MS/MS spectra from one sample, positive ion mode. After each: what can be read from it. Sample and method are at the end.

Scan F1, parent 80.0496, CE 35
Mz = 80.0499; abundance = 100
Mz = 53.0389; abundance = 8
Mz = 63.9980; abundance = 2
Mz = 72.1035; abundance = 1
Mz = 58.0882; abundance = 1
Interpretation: Composition C5H6N+; not identified further. Possibly formed in the source. Observed at 19.3 min.
Peak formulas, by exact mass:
- 53.0389 C4H5+
- 80.0499 C5H6N+ (precursor)

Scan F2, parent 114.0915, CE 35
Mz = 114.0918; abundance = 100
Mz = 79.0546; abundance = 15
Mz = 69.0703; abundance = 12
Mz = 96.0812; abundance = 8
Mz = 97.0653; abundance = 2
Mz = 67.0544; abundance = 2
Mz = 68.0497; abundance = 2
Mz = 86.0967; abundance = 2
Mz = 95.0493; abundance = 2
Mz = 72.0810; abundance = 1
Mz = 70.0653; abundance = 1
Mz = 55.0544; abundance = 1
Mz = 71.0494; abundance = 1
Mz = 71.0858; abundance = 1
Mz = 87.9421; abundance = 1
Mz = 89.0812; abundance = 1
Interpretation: Composition C6H12NO+; not identified further. Observed at 19.3 min.
Peak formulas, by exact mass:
- 55.0544 C4H7+
- 67.0544 C5H7+
- 68.0497 C4H6N+
- 69.0703 C5H9+
- 70.0653 C4H8N+
- 71.0494 C4H7O+
- 71.0858 C5H11+
- 72.0810 C4H10N+
- 79.0546 C6H7+
- 86.0967 C5H12N+
- 96.0812 C6H10N+
- 97.0653 C6H9O+
- 114.0918 C6H12NO+ (precursor)

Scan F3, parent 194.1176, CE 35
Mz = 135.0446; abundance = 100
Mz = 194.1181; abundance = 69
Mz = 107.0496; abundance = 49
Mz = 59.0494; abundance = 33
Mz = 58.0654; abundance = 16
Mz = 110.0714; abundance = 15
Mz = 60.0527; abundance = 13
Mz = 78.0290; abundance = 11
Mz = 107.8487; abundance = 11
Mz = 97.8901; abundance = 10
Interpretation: Composition C11H16NO2+; not identified further. Observed at 19.3 min.
Peak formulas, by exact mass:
- 58.0654 C3H8N+
- 59.0494 C3H7O+
- 107.0496 C7H7O+
- 135.0446 C8H7O2+
- 194.1181 C11H16NO2+ (precursor)
Possible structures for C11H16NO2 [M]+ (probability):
- (4-carboxyphenyl)methyl-trimethylazanium, C[N+](C)(C)Cc1ccc(C(=O)O)cc1, p=0.33
- other, p=0.67

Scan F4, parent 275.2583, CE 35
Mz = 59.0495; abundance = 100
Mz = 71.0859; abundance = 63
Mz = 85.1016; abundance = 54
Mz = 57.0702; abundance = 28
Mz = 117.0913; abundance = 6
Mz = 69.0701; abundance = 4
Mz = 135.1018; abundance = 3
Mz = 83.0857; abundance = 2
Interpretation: Ion C16H35O3+, likely [M+H]+ of C16H34O3; structure open. Observed at 19.4 min.
Peak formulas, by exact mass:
- 57.0702 C4H9+
- 59.0495 C3H7O+
- 71.0859 C5H11+
- 85.1016 C6H13+
- 117.0913 C6H13O2+
Possible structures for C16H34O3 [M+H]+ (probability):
- 1-(1-decoxypropan-2-yloxy)propan-2-ol, CCCCCCCCCCOCC(C)OCC(C)O, p=0.11
- CC(C)CCCC(C)CCOCC(C)OCC(C)O (in silico), p=0.08
- other, p=0.81

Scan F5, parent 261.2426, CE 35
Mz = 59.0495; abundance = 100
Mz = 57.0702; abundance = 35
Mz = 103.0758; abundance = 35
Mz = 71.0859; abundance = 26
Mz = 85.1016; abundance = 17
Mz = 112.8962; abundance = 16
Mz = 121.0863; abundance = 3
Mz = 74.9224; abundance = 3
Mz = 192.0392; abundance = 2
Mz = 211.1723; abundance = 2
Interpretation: Ion C15H33O3+, likely [M+H]+ of C15H32O3; structure open. Class: Organooxygen compounds. Observed at 19.4 min.
Peak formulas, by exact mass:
- 57.0702 C4H9+
- 59.0495 C3H7O+
- 71.0859 C5H11+
- 85.1016 C6H13+
- 103.0758 C5H11O2+
Possible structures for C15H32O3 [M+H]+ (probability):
- 1-[2-(2-methoxyethoxy)ethoxy]decane, CCCCCCCCCCOCCOCCOC, p=0.45
- other, p=0.55

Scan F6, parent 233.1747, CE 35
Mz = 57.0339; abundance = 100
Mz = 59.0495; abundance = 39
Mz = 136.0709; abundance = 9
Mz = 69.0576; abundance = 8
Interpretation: Composition C12H25O4+; not identified further. Observed at 19.4 min.
Peak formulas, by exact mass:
- 57.0339 C3H5O+
- 59.0495 C3H7O+
Possible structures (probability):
- 3-[3-(3-prop-2-enoxypropoxy)propoxy]propan-1-ol, C=CCOCCCOCCCOCCCO as [M+H]+, p=0.05
- Tetrapropylene glycol, CC(O)COC(C)COC(C)COC(C)CO as [M+H-H2O]+, p=0.05
- CC=COC(C)COCC(C)OCC(C)O as [M+H]+ (in silico), p=0.03
- other, p=0.87

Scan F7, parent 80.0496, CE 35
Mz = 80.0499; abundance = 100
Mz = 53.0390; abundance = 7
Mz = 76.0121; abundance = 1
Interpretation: Composition C5H6N+; not identified further. Possibly formed in the source. Observed at 19.4 min.
Peak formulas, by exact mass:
- 53.0390 C4H5+
- 80.0499 C5H6N+ (precursor)

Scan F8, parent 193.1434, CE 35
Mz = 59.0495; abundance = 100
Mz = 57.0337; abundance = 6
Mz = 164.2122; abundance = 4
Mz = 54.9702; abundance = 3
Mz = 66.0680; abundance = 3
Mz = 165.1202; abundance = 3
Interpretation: Composition C9H21O4+; not identified further. Observed at 19.4 min.
Peak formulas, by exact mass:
- 57.0337 C3H5O+
- 59.0495 C3H7O+
Possible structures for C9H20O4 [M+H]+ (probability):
- 2-[2-(2-hydroxypropoxy)propoxy]propan-1-ol, CC(O)COC(C)COC(C)CO, p=0.26
- CC(CO)OCCCOCCCO (in silico), p=0.04
- other, p=0.70

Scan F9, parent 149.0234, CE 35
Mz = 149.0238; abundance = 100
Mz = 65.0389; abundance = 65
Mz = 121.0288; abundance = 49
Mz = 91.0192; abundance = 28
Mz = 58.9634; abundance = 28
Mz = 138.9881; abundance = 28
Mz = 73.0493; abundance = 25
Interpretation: Composition C8H5O3+; not identified further. Observed at 19.4 min.
Peak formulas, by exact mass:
- 65.0389 C5H5+
- 121.0288 C7H5O2+
- 149.0238 C8H5O3+ (precursor)

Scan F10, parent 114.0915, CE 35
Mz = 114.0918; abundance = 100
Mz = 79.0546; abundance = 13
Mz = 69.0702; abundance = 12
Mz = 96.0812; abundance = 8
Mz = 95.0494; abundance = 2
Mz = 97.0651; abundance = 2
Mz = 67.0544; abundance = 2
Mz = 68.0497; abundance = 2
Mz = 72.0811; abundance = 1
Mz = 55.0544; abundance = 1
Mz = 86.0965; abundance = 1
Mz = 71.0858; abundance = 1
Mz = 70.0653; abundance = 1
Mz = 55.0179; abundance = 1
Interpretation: Composition C6H12NO+; not identified further. Observed at 19.4 min.
Peak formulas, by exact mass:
- 55.0544 C4H7+
- 67.0544 C5H7+
- 68.0497 C4H6N+
- 69.0702 C5H9+
- 70.0653 C4H8N+
- 71.0858 C5H11+
- 72.0811 C4H10N+
- 79.0546 C6H7+
- 86.0965 C5H12N+
- 96.0812 C6H10N+
- 97.0651 C6H9O+
- 114.0918 C6H12NO+ (precursor)

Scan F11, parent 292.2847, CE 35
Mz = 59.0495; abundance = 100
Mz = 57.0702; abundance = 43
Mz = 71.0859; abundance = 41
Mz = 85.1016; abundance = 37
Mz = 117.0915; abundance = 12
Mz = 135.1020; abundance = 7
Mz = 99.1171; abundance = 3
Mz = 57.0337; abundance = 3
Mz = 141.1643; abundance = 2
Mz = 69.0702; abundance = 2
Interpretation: Ion C16H38NO3+, likely [M+NH4]+ of C16H34O3; structure open. Observed at 19.4 min.
Peak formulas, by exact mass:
- 57.0702 C4H9+
- 59.0495 C3H7O+
- 71.0859 C5H11+
- 85.1016 C6H13+
- 117.0915 C6H13O2+
- 135.1020 C6H15O3+

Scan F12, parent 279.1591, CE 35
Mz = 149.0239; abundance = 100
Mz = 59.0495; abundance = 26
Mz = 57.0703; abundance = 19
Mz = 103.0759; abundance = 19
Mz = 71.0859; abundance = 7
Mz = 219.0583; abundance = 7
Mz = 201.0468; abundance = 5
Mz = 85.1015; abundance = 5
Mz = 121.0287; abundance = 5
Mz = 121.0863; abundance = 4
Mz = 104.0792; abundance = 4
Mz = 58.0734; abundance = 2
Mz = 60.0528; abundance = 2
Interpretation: Ion C16H23O4+, likely [M+H]+ of C16H22O4; structure open. Class: Benzene and substituted derivatives. Observed at 19.4 min.
Peak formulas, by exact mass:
- 57.0703 C4H9+
- 59.0495 C3H7O+
- 71.0859 C5H11+
- 85.1015 C6H13+
- 103.0759 C5H11O2+
- 121.0287 C7H5O2+
- 149.0239 C8H5O3+
Possible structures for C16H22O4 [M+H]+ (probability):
- Dibutyl phthalate, CCCCOC(=O)c1ccccc1C(=O)OCCCC, p=0.30
- Octyl hydrogen phthalate, CCCCCCCCOC(=O)c1ccccc1C(=O)O, p=0.07
- Diisobutyl phthalate, CC(C)COC(=O)c1ccccc1C(=O)OCC(C)C, p=0.05
- other, p=0.58

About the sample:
Organism: Vibrio cholerae
Instrument: Thermo Fusion Orbitrap
Study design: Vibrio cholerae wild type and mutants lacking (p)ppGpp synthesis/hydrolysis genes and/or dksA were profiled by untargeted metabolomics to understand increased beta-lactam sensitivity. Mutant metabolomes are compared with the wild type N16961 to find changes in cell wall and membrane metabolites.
Strain: N16961 background
Method: hilic pos
Material: bacterial cells
Title: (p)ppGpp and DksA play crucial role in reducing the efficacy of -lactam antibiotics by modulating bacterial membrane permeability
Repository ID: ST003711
